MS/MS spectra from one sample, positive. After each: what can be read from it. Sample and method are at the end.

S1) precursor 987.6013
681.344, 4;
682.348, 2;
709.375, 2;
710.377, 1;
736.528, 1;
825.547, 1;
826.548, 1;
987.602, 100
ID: No annotation. Observed at 10.0 min.

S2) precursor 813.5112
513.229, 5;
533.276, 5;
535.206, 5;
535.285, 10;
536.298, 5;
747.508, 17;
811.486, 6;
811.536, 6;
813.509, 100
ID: No confident match or formula. Observed at 10.3 min.

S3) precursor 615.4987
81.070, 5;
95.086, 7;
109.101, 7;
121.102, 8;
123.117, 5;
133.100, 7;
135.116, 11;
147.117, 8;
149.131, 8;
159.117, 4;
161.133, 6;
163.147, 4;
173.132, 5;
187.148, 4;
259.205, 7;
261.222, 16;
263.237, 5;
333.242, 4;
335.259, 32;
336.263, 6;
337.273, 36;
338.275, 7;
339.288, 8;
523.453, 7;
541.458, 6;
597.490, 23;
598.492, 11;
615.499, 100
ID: Tentative composition C39H67O5+. Observed at 10.4 min.
Peak assignments: m/z 81.070 C6H9+ | m/z 95.086 C7H11+ | m/z 109.101 C8H13+ | m/z 121.102 C9H13+ | m/z 123.117 C9H15+ | m/z 135.116 C10H15+ | m/z 147.117 C11H15+ | m/z 159.117 C12H15+ | m/z 161.133 C12H17+ | m/z 163.147 C12H19+ | m/z 173.132 C13H17+ | m/z 187.148 C14H19+ | m/z 259.205 C18H27O+ | m/z 261.222 C18H29O+ | m/z 263.237 C18H31O+ | m/z 333.242 C21H33O3+ | m/z 337.273 C21H37O3+ | m/z 339.288 C21H39O3+ | m/z 523.453 C36H59O2+ loss of C3H8O3 | m/z 597.490 C39H65O4+ loss of H2O | m/z 615.499 precursor

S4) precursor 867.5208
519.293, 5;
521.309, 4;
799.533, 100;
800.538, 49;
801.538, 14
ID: Unknown. Observed at 10.4 min.

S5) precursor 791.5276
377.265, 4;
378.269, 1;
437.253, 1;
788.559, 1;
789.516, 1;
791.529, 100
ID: No confident match or formula. Observed at 10.7 min.

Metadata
Species: Solanum lycopersicum
Mass spectrometer: maXis
Extract: ethanol-water (19:1)
Method: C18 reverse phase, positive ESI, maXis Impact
Setting: Grocery Store
Treatment: fresh
Strain: cherry tomato
Material: tomato fruit
Time: day 4
Organic: yes
Data set: Sytem wide MS class 2018 Food group 2 tomato
MassIVE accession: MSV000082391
